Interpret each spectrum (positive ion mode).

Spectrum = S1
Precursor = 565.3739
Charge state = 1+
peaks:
158.964, 7
226.952, 7
291.203, 5 "C15H28N2NaO2+"
292.165, 25 "C18H23NNaO+"
294.181, 100 "C18H25NNaO+"
295.185, 26
296.198, 5
310.171, 5
Composition C36H50N2NaO2+; not identified further. Elutes at 432 s.

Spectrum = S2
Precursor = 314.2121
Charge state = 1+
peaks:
130.065, 2 "C9H8N+ (C11H20O2 lost)"
132.042, 2
158.061, 4 "C10H8NO+ (C10H20O lost)"
159.068, 22
160.075, 5
162.055, 3 "C9H8NO2+ (C11H20 lost)"
172.075, 10
173.079, 3
174.058, 3
175.062, 5
184.076, 2 "C12H10NO+ (C8H18O lost)"
185.083, 2
187.096, 1
188.070, 3 "C11H10NO2+ (C9H18 lost)"
198.092, 5 "C13H12NO+ (C7H16O lost)"
200.105, 2
210.092, 4
212.108, 3 "C14H14NO+ (C6H14O lost)"
213.107, 2
216.104, 3 "C13H14NO2+ (C7H14 lost)"
296.197, 3
314.212, 100 "precursor"
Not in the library, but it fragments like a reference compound (CCCCCC=CCc1c(C)c(O)c2ccccc2[n+]1[O-]) offset by +28.0313 = +C2H4. So [M+H]+ of C20H27NO2. Treat the relationship as a lead only. Elutes at 455 s.

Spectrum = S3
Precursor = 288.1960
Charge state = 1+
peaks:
147.070, 3
159.069, 8
172.073, 4
175.063, 19
176.068, 4
186.053, 4
188.071, 6 "C11H10NO2+ (C7H16 lost)"
202.087, 2 "C12H12NO2+ (C6H14 lost)"
286.185, 4
286.217, 16
288.196, 100 "precursor"
Composition C18H26NO2+; not identified further. Class: Quinolines and derivatives. Elutes at 466 s.

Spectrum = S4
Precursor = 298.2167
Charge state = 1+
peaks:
158.057, 1
159.068, 10
160.073, 3
168.081, 1 "C12H10N+ (C8H18O lost)"
172.075, 8
173.084, 3
174.083, 1
184.075, 28 "C12H10NO+ (C8H18 lost)"
185.083, 22
186.089, 8
198.091, 3 "C13H12NO+ (C7H16 lost)"
200.105, 1 "C13H14NO+ (C7H14 lost)"
214.125, 1
298.217, 100 "precursor"
The ion is best explained as C20H28NO+. Elutes at 485 s.

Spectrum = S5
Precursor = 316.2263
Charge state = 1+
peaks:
144.043, 2 "C9H6NO+ (C11H24O lost)"
159.066, 24
160.071, 3
162.054, 5 "C9H8NO2+ (C11H22 lost)"
172.075, 5
173.079, 2
175.062, 6
186.090, 6
200.111, 1
214.124, 2 "C14H16NO+ (C6H14O lost)"
298.218, 2 "C20H28NO+ (H2O lost)"
314.208, 8
316.226, 100 "precursor"
Ion C20H30NO2+, likely [M+H]+ of C20H29NO2; structure open. Class: Quinolines and derivatives. Elutes at 490 s.
Possible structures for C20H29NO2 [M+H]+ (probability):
CCCCCCCCCCCc1cc(O)c2ccccc2[n+]1[O-] (in silico) (13%)
not listed (87%)

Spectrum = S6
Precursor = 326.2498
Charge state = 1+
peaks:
159.068, 13
160.075, 3
172.076, 29
173.083, 6
183.069, 1
184.077, 2 "C12H10NO+ (C10H22 lost)"
185.083, 2
186.090, 3
198.092, 4 "C13H12NO+ (C9H20 lost)"
199.097, 1
200.107, 2 "C13H14NO+ (C9H18 lost)"
212.109, 1 "C14H14NO+ (C8H18 lost)"
214.122, 1 "C14H16NO+ (C8H16 lost)"
324.233, 14
326.250, 100 "precursor"
Ion C22H32NO+, likely [M+H]+ of C22H31NO; structure open. Class: Quinolines and derivatives. Elutes at 507 s.
Possible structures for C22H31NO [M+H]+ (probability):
2-[(E)-tridec-4-enyl]-1H-quinolin-4-one, CCCCCCCCC=CCCCc1cc(=O)c2ccccc2[nH]1 (30%)
not listed (70%)

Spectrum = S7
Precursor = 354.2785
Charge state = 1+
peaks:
158.964, 5
159.067, 8
160.072, 3
172.076, 19
173.081, 6
185.085, 2
198.091, 2 "C13H12NO+ (C11H24 lost)"
200.105, 3 "C13H14NO+ (C11H22 lost)"
214.121, 3 "C14H16NO+ (C10H20 lost)"
215.127, 3
228.137, 2 "C15H18NO+ (C9H18 lost)"
284.197, 3
288.920, 3
352.260, 5
354.280, 100 "precursor"
Ion C24H36NO+, likely [M+H]+ of C24H35NO; structure open. Class: Quinolines and derivatives. Elutes at 557 s.
Possible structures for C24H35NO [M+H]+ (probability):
CCCCCCCCC=CCCCCCc1cc(=O)c2ccccc2[nH]1 (in silico) (12%)
not listed (88%)

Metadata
The study covers: Pseudomonas, Stenotrophomonas, Achromobacter
MS platform: maXis
Health: cystic fibrosis lung isolate
Material: bacterial culture
Study: MicrobialIsolates CFlungs
Repository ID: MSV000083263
